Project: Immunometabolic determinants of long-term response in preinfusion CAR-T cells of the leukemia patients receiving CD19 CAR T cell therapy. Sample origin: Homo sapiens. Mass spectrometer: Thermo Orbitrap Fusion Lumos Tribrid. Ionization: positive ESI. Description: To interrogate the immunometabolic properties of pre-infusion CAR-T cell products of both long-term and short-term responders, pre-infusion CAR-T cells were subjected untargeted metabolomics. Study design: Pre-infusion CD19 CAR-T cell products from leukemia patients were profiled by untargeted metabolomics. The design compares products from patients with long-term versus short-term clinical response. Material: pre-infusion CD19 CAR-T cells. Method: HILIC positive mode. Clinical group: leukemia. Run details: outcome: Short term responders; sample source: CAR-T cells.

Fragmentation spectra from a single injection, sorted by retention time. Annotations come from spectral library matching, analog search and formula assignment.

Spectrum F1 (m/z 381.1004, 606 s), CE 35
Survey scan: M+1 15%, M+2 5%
• {381.1007, 100} = C12H22NaO12+ precursor
• {219.0475, 25} = C6H12NaO7+ (C6H10O5 lost)
• {316.9230, 7}
• {274.9113, 6}
• {259.9243, 3}
• {292.9226, 3}
• {339.9273, 2}
• {260.9203, 2}
• {357.9031, 2}
• {364.2442, 2}
• {91.9768, 1}
• {282.8815, 1}
• {125.1650, 1}
• {231.7648, 1}
• {146.1266, 1}
• {111.0682, 1}
• {176.8876, 1}
Assignment: Lactobionic acid, O=C(O)C(O)C(O)C(OC1OC(CO)C(O)C(O)C1O)C(O)CO or a close isomer (C12H22O12, [M+Na]+). Estimated probability 0.90.
Structure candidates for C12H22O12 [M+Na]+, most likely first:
Lactobionic acid, O=C(O)C(O)C(O)C(OC1OC(CO)C(O)C(O)C1O)C(O)CO, p=0.48
melibionic acid, O=C(O)C(O)C(O)C(O)C(O)COC1OC(CO)C(O)C(O)C1O, p=0.05
something else, p=0.47

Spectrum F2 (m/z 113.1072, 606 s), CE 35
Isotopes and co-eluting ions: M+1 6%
• {113.1074, 100} = C6H13N2+ precursor
• {84.0808, 4} = C5H10N+ (CH3N lost)
• {56.0495, 3} = C3H6N+ (C3H7N lost)
• {70.0651, 3} = C4H8N+ (C2H5N lost)
• {69.0447, 2}
• {84.0682, 1}
• {58.0651, 1} = C3H8N+ (C3H5N lost)
• {71.0604, 1}
• {85.0761, 1}
Assignment: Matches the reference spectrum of 1,4-Diazabicyclo[2.2.2]octane. Formula C6H12N2, ion [M+H]+, structure C1CN2CCN1CC2. (Diazinanes)

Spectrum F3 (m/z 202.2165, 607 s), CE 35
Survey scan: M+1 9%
• {142.1591, 100} = C9H20N+ (C3H8O lost)
• {202.2168, 70} = C12H28NO+ precursor
• {100.1121, 34} = C6H14N+ (C6H14O lost)
• {179.9908, 12}
• {156.9747, 12}
• {58.0651, 9} = C3H8N+ (C9H20O lost)
• {118.9674, 8}
• {119.9675, 8}
• {120.9651, 6}
• {184.2064, 5} = C12H26N+ (H2O lost)
• {119.0190, 5}
• {160.9718, 4}
• {86.0965, 4}
• {138.9641, 4}
• {57.0698, 4}
• {178.9828, 4}
• {161.9677, 3}
Assignment: Ion C12H28NO+, likely [M+H]+ of C12H27NO; structure open. Likely class: Organonitrogen compounds. Estimated probability 0.95.
Structure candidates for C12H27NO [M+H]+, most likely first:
4-(dibutylamino)butan-2-ol, CCCCN(CCCC)CCC(C)O (in silico), p=0.15
something else, p=0.85
